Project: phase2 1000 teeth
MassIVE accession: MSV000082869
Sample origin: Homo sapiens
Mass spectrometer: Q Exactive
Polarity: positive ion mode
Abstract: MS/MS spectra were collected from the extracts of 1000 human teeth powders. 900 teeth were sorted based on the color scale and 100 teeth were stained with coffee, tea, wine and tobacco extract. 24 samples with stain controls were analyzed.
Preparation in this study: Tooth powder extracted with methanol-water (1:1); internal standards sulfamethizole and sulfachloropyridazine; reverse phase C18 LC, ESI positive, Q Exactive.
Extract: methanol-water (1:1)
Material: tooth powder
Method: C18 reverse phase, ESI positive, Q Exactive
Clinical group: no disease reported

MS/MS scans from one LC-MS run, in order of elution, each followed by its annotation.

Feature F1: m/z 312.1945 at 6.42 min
81.0699	2	C6H9+
83.0855	20	C6H11+
84.0889	10
87.0440	12	C4H7O2+
88.0473	3
90.9764	1
95.0854	1	C7H11+
97.1011	5	C7H13+
98.1043	4
109.1011	2	C8H13+
119.0851	1	C9H11+
121.1009	1	C9H13+
174.0911	1	C11H12NO+
176.1066	1	C11H14NO+
188.1063	1	C12H14NO+
190.1224	2	C12H16NO+
228.1380	1	C15H18NO+ loss of C5H8O
242.1534	1	C16H20NO+ loss of C4H6O
252.1373	1	C17H18NO+ loss of C3H8O
268.1334	1	C17H18NO2+ loss of C3H8
269.1406	2	C17H19NO2+•
270.1482	10	C17H20NO2+ loss of C3H6
270.1837	2	C18H24NO+ loss of C2H2O
282.1476	1	C18H20NO2+ loss of C2H6
284.2002	3	C19H26NO+ loss of CO
294.1842	6	C20H24NO+ loss of H2O
297.1717	2	C19H23NO2+•
312.1949	100	C20H26NO2+ precursor
-> Likely formula C20H25NO2 ([M+H]+, ion C20H26NO2+). Estimated probability 0.83.
Candidates for C20H25NO2 [M+H]+, with the chance of each: CC1=CC(=O)C(C(C)C)=CC1=Nc1cc(C(C)C)c(O)cc1C, p=0.10; not listed, p=0.90

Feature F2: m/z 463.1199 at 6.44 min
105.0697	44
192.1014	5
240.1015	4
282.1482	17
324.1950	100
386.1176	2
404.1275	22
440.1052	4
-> No confident match or formula.

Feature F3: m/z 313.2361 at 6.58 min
99.0439	49	C5H7O2+
127.0387	100	C6H7O3+
145.0493	11	C6H9O4+
183.1013	18	C10H15O3+
201.1117	3
-> Likely formula C18H32O4 ([M+H]+, ion C18H33O4+). Class: Fatty Acyls. Estimated probability 0.94.

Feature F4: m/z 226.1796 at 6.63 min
79.0543	19	C6H7+
81.0699	87	C6H9+
83.0855	15	C6H11+
91.0540	14	C7H7+
93.0698	37	C7H9+
95.0854	80	C7H11+
97.0648	13	C6H9O+
97.1011	8	C7H13+
105.0699	10	C8H9+
107.0853	56	C8H11+
109.1011	13	C8H13+
111.0805	10	C7H11O+
114.9561	13
115.9639	8
117.0696	8	C9H9+
121.1009	23	C9H13+
131.0853	44	C10H11+ loss of C3H13NO2
132.9669	9
145.1009	10	C11H13+ loss of C2H11NO2
147.1167	21	C11H15+ loss of C2H9NO2
149.1322	24	C11H17+ loss of C2H7NO2
161.9694	25
163.1478	35	C12H19+ loss of CH5NO2
173.1322	100	C13H17+ loss of 2 H2O + NH3
180.1742	12	C12H22N+ loss of CH2O2
191.1427	31	C13H19O+ loss of H2O + NH3
209.1532	27	C13H21O2+ loss of NH3
226.1798	38	C13H24NO2+ precursor
-> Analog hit: Brassylic acid | O=C(O)CCCCCCCCCCCC(=O)O | [M+H-H2O]+ | delta -0.9840 | +HN -O. That gives C13H24NO2+. Likely change: O replaced by NH (such as acid to amide). The formula is firmer than the structure.

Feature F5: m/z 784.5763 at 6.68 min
81.0699	3
83.0856	2
89.0596	17	C4H9O2+
95.0853	3
133.0856	12	C6H13O3+
146.9815	5
177.1121	3
309.2779	100	C20H37O2+
353.3046	3
784.5760	3	C40H82NO13+ precursor
-> Likely formula C40H78O13 ([M+NH4]+, ion C40H82NO13+). Estimated probability 0.97.
Candidates for C40H78O13 [M+NH4]+, with the chance of each: CCCCCCCCC=CCCCCCCCC(=O)OCCOCCOCCOCCOCCOCCOCCOCCOCCOCCOCCO (in silico), p=0.20; not listed, p=0.80

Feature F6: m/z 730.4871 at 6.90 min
83.0491	19	C5H7O+
107.0489	21	C7H7O+
149.0594	12	C9H9O2+
163.1115	34	C11H15O+
175.0964	3
205.1224	4
217.1066	6	C10H17O5+
219.1742	21	C15H23O+
323.1482	100	C17H23O6+
379.2109	69	C21H31O6+
415.1742	22	C23H27O7+
435.2732	4
471.1927	32
489.2111	23	C26H33O9+
527.2659	21
545.2697	6
583.3250	21
-> Likely formula C42H64O9 ([M+NH4]+, ion C42H68NO9+). Class: Benzene and substituted derivatives. Estimated probability 0.91.
Candidates for C42H64O9 [M+NH4]+, with the chance of each: CCC(=O)OCC(CO)(COC(=O)CCc1cc(C(C)(C)C)c(O)c(C(C)(C)C)c1)COC(=O)CCc1cc(C(C)(C)C)c(O)c(C(C)(C)C)c1 (in silico), p=0.12; CC(C)(C)c1cc(CCC(=O)OCC(CO)(COCC2CO2)COC(=O)CCc2cc(C(C)(C)C)c(O)c(C(C)(C)C)c2)cc(C(C)(C)C)c1O (in silico), p=0.08; not listed, p=0.80

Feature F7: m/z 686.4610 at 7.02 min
83.0493	4
107.0491	10	C7H7O+
149.0600	14	C9H9O2+
163.1118	3
205.1228	3
219.1737	17	C15H23O+
279.1219	100	C15H19O5+
335.1840	12	C19H27O5+
403.1414	8
404.1450	8
415.1725	2
445.1849	61	C24H29O8+
501.2471	8	C28H37O8+
-> Likely formula C40H60O8 ([M+NH4]+, ion C40H64NO8+). Class: Benzene and substituted derivatives. Estimated probability 0.96.
Candidates for C40H60O8 [M+NH4]+, with the chance of each: CC(C)(C)c1cc(CCC(=O)OCC2(COC(=O)CCc3cc(C(C)(C)C)c(O)c(C(C)(C)C)c3)COCOC2)cc(C(C)(C)C)c1O (in silico), p=0.19; CC(COC=O)(COC(=O)CCc1cc(C(C)(C)C)c(O)c(C(C)(C)C)c1)COC(=O)CCc1cc(C(C)(C)C)c(O)c(C(C)(C)C)c1, p=0.05; not listed, p=0.76

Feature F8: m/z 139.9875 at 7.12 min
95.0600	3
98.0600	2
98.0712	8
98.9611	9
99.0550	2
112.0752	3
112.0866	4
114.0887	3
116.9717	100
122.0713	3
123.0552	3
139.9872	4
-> Unassigned.

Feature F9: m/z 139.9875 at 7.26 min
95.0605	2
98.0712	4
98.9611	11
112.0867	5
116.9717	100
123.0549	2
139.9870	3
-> No confident match or formula.

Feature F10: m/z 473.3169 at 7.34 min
249.0670	22	C13H14O3P+
305.1291	40	C17H22O3P+
361.1921	100	C21H30O3P+
417.2545	38	C25H38O3P+ loss of C4H8
473.3173	9	C29H46O3P+ precursor
-> Likely formula C29H45O3P ([M+H]+, ion C29H46O3P+). Class: Benzene and substituted derivatives. Estimated probability 0.92.
Candidates for C29H45O3P [M+H]+, with the chance of each: CC(C)(C)c1ccc(OP(C)(=O)Oc2ccc(C(C)(C)C)cc2C(C)(C)C)c(C(C)(C)C)c1, p=0.25; bis(2,4-ditert-butylphenyl) methyl phosphite, COP(Oc1ccc(C(C)(C)C)cc1C(C)(C)C)Oc1ccc(C(C)(C)C)cc1C(C)(C)C, p=0.14; Cc1cc(C(C)(C)C)c(OP(O)Oc2ccc(C(C)(C)C)cc2C(C)(C)C)c(C(C)(C)C)c1, p=0.11; not listed, p=0.50

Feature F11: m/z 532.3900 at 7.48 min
263.0824	13	C14H16O3P+
319.1451	39	C18H24O3P+
375.2080	100	C22H32O3P+
431.2706	53	C26H40O3P+
487.3328	44	C30H48O3P+ loss of C2H7N
-> The ion is C32H55NO3P+. Class: Benzene and substituted derivatives. Estimated probability 0.98.

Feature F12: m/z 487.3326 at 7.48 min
263.0824	21	C14H16O3P+
319.1451	39	C18H24O3P+
375.2080	100	C22H32O3P+
431.2703	41	C26H40O3P+ loss of C4H8
487.3333	10	C30H48O3P+ precursor
-> Likely formula C30H47O3P ([M+H]+, ion C30H48O3P+). Class: Benzene and substituted derivatives. Estimated probability 0.98.
Candidates for C30H47O3P [M+H]+, with the chance of each: CCP(=O)(Oc1ccc(C(C)(C)C)cc1C(C)(C)C)Oc1ccc(C(C)(C)C)cc1C(C)(C)C (in silico), p=0.08; bis(2,4-ditert-butyl-6-methylphenyl) hydrogen phosphite, Cc1cc(C(C)(C)C)cc(C(C)(C)C)c1OP(O)Oc1c(C)cc(C(C)(C)C)cc1C(C)(C)C, p=0.06; bis(2,4-ditert-butylphenyl) ethyl phosphite, CCOP(Oc1ccc(C(C)(C)C)cc1C(C)(C)C)Oc1ccc(C(C)(C)C)cc1C(C)(C)C, p=0.04; bis(2,6-ditert-butyl-4-methylphenyl) hydrogen phosphite, Cc1cc(C(C)(C)C)c(OP(O)Oc2c(C(C)(C)C)cc(C)cc2C(C)(C)C)c(C(C)(C)C)c1, p=0.04; not listed, p=0.78

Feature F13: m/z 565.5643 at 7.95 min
281.2940	28	C18H37N2+
282.2781	100	C18H36NO+
299.3044	20	C18H39N2O+
309.3251	27	C20H41N2+
310.3091	98	C20H40NO+
327.3361	18	C20H43N2O+
565.5646	12	C36H73N2O2+ precursor
-> The ion is C36H73N2O2+. Class: Fatty Acyls. Estimated probability 1.00.

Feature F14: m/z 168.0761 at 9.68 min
89.0596	14
90.0500	2
117.9592	3
126.0659	3
150.0659	100	C7H8N3O+ loss of H2O
151.0959	4
168.0765	75	C7H10N3O2+ precursor
-> The ion is C7H10N3O2+. Estimated probability 1.00.

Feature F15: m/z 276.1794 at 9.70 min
88.0755	70	C4H10NO+
97.1008	3
106.0860	100	C4H12NO2+
111.0805	2
125.0955	3
171.1015	3
215.1272	32	C11H19O4+ loss of C2H7NO
240.1599	19
258.1437	2
258.1692	44	C13H24NO4+ loss of H2O
276.1796	25	C13H26NO5+ precursor
-> Likely formula C13H25NO5 ([M+H]+, ion C13H26NO5+). Estimated probability 1.00.
Candidates for C13H25NO5 [M+H]+, with the chance of each: O=C(O)CCCCCCCC(=O)OCCNCCO (in silico), p=0.19; O=C(O)CCCCCCCC(=O)N(CCO)CCO (in silico), p=0.05; not listed, p=0.76
